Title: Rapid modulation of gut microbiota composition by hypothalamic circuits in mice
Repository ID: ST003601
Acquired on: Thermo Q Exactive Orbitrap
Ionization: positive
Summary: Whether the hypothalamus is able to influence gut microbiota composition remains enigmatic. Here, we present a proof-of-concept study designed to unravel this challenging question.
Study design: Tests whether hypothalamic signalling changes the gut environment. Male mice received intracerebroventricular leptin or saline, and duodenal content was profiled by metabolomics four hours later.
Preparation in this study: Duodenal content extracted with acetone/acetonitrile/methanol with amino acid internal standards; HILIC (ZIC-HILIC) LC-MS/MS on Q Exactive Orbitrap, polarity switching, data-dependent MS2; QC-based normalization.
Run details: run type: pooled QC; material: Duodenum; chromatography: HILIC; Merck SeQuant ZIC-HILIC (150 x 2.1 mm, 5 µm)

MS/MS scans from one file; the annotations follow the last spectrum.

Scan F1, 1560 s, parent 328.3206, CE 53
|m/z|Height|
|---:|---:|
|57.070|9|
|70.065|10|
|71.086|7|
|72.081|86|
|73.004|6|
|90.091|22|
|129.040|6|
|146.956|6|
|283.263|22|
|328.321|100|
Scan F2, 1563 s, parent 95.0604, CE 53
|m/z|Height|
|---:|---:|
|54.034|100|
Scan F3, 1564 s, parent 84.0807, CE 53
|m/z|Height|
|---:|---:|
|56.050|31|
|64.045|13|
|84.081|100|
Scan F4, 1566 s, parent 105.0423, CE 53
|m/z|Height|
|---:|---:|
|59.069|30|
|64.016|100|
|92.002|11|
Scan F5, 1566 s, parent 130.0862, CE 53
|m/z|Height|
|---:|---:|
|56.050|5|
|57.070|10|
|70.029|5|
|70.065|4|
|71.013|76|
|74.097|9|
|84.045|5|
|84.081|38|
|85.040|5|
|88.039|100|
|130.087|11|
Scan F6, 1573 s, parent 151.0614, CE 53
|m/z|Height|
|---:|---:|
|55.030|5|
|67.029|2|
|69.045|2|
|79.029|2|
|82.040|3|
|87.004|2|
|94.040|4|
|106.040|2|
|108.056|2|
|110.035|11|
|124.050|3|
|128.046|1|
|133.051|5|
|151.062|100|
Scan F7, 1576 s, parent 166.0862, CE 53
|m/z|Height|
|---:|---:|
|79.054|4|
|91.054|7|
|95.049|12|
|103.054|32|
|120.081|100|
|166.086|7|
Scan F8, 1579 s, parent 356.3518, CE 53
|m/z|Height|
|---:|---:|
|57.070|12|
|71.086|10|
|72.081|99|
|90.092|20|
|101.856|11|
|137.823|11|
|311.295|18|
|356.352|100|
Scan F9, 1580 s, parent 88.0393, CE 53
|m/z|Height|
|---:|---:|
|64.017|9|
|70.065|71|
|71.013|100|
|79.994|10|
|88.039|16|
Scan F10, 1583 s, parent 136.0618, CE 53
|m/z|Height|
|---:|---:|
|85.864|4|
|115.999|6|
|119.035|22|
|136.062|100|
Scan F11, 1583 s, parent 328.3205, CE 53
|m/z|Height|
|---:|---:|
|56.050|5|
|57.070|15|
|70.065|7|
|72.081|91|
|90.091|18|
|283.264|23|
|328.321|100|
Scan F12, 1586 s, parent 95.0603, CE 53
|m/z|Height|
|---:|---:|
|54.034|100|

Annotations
F1 (328.3206): C20H42NO2+; most likely C20H41NO2 as [M+H]+. No structure assigned. Class: Fatty Acyls.
Chance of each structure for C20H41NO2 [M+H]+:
2-(dimethylamino)ethyl hexadecanoate, CCCCCCCCCCCCCCCC(=O)OCCN(C)C (0.16)
1-(dimethylamino)ethyl hexadecanoate, CCCCCCCCCCCCCCCC(=O)OC(C)N(C)C (0.09)
none of these (0.75)
Fragment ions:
328.321: precursor
283.263: C18H35O2+ loss of C2H7N
90.091: C4H12NO+
72.081: C4H10N+
71.086: C5H11+
70.065: C4H8N+
57.070: C4H9+
F2 (95.0604): Ion formula C5H7N2+; adduct and structure open. (p = 1.00).
Fragment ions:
54.034: C3H4N+ loss of C2H3N
F3 (84.0807): Ion formula C5H10N+; adduct and structure open. May be an in-source fragment.
Fragment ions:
84.081: precursor
56.050: C3H6N+ loss of C2H4
F4 (105.0423): Ion formula C4H6N2Na+; adduct and structure open. Another ion of the same compound would help confirm this. (p = 0.98).
Fragment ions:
64.016: C2H3NNa+ loss of C2H3N
F5 (130.0862): Ion formula C6H12NO2+; adduct and structure open. (p = 1.00).
Fragment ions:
130.087: precursor
88.039: C3H6NO2+ loss of C3H6
84.081: C5H10N+ loss of CH2O2
84.045: C4H6NO+ loss of C2H6O
74.097: C4H12N+ loss of C2O2
71.013: C3H3O2+ loss of C3H9N
70.029: C3H4NO+ loss of C3H8O
57.070: C4H9+ loss of C2H3NO2
56.050: C3H6N+ loss of C3H6O2
F6 (151.0614): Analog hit: Hypoxanthine | O=c1[nH]cnc2[nH]cnc12 | [M+H]+ | delta +14.0157 | +CH2. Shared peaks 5, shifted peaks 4. That gives C6H6N4O ([M+H]+). The scaffold is a hypothesis.
Fragment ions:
151.062: precursor
133.051: C6H5N4+ loss of H2O
124.050: C5H6N3O+ loss of HCN
110.035: C4H4N3O+ loss of C2H3N
108.056: C5H6N3+ loss of HNCO
106.040: C5H4N3+ loss of CH3NO
94.040: C4H4N3+ loss of C2H3NO
82.040: C3H4N3+ loss of C3H3NO
79.029: C4H3N2+ loss of C2H4N2O
69.045: C3H5N2+ loss of C3H2N2O
67.029: C3H3N2+ loss of C3H4N2O
55.030: C2H3N2+ loss of C4H4N2O
F7 (166.0862): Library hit: Phenylalanine; C9H11NO2; [M+H]+; NC(Cc1ccccc1)C(=O)O.
Fragment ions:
166.086: precursor
120.081: C8H10N+ phenylalanine immonium
103.054: C8H7+ loss of CH5NO2
95.049: C6H7O+ loss of C3H5NO
91.054: C7H7+ benzyl/tropylium
79.054: C6H7+ (*c1ccccc1)
F8 (356.3518): C22H46NO2+; most likely C22H45NO2 as [M+H]+. No structure assigned.
Chance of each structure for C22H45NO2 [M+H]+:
2-(dimethylamino)ethyl octadecanoate, CCCCCCCCCCCCCCCCCC(=O)OCCN(C)C (0.28)
1-(dimethylamino)ethyl octadecanoate, CCCCCCCCCCCCCCCCCC(=O)OC(C)N(C)C (0.04)
none of these (0.68)
Fragment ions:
356.352: precursor
311.295: C20H39O2+ loss of C2H7N
90.092: C4H12NO+
72.081: C4H10N+
71.086: C5H11+
57.070: C4H9+
F9 (88.0393): Ion formula C3H6NO2+; adduct and structure open. (p = 1.00).
Fragment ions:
88.039: precursor
71.013: C3H3O2+ loss of NH3
F10 (136.0618): Ion formula C5H6N5+; adduct and structure open.
Fragment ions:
136.062: precursor
119.035: C5H3N4+ loss of NH3
F11 (328.3205): C20H42NO2+; most likely C20H41NO2 as [M+H]+. No structure assigned. Class: Fatty Acyls.
Chance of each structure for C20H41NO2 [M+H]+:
2-(dimethylamino)ethyl hexadecanoate, CCCCCCCCCCCCCCCC(=O)OCCN(C)C (0.16)
1-(dimethylamino)ethyl hexadecanoate, CCCCCCCCCCCCCCCC(=O)OC(C)N(C)C (0.09)
none of these (0.75)
Fragment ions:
328.321: precursor
283.264: C18H35O2+ loss of C2H7N
90.091: C4H12NO+
72.081: C4H10N+
70.065: C4H8N+
57.070: C4H9+
56.050: C3H6N+
F12 (95.0603): Ion formula C5H7N2+; adduct and structure open.
Fragment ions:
54.034: C3H4N+ loss of C2H3N
